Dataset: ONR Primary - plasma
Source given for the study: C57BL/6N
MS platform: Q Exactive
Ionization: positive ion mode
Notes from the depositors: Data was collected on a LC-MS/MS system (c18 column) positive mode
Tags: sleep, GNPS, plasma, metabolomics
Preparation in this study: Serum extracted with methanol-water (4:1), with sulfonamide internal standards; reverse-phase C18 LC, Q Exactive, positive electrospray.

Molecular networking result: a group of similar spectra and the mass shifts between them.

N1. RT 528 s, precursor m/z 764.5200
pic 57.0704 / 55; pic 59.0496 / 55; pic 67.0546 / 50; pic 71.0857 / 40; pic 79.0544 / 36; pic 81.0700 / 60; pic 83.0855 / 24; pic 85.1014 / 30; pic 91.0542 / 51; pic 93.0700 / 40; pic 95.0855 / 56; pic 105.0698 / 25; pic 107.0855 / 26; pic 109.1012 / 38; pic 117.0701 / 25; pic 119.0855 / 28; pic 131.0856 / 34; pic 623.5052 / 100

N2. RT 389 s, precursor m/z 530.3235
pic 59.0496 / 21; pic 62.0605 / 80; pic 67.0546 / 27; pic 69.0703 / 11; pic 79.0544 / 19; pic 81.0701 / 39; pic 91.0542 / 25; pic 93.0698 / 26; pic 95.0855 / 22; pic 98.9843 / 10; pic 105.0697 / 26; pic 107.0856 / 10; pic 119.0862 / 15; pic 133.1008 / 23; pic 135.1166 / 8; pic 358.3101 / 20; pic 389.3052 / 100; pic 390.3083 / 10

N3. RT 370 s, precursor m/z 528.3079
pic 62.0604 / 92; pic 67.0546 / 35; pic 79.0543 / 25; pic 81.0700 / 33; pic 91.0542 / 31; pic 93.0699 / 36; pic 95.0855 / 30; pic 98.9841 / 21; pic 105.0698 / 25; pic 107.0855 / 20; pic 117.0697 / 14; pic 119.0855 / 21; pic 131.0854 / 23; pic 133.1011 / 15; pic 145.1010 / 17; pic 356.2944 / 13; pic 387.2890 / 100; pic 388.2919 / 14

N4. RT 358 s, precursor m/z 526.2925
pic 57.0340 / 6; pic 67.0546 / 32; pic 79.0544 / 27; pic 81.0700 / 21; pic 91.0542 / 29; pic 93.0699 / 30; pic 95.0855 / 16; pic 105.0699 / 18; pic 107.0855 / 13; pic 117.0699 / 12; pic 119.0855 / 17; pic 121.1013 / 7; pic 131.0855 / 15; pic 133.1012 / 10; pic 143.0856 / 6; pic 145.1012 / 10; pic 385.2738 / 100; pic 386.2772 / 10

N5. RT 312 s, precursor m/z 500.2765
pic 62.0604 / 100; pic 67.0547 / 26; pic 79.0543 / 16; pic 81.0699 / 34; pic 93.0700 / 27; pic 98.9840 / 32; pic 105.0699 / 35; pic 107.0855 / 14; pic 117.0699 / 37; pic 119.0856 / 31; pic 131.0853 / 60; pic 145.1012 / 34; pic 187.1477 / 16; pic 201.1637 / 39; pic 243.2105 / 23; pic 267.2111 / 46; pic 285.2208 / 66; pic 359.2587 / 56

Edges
N3 = N5 +C2H4 (28.0314)
N2 = N3 +H2 (2.0156)
N3 = N4 +H2 (2.0154)
N1 = N4 +C16H30O (238.2275)

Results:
N5: Peaks explained: 285.2208 C20H29O+, 131.0853 C10H11+, 62.0604 C2H8NO+. lysophosphatidylethanolamine; LPE 20:5; C25H42NO7P; [M+H]+.
N3: Fragments: 387.2890 C25H39O3+, 93.0699 C7H9+, 67.0546 C5H7+, 62.0604 C2H8NO+. Level 3: LPE 22:5 | C27H46NO7P | [M+H]+. The chain is known only by its carbons and double bonds.
N2: Fragments: 389.3052 C25H41O3+, 105.0697 C8H9+, 93.0698 C7H9+, 81.0701 C6H9+, 67.0546 C5H7+, 62.0605 C2H8NO+. lysophosphatidylethanolamine; LPE 22:4; C27H48NO7P; [M+H]+. Double-bond position and branching are not determined.
N4: Lipid: LPE 22:6 (C27H44NO7P, [M+H]+). Double-bond position and branching are not determined.
N1: Lipid: PE 38:6 (C43H74NO8P, [M+H]+).
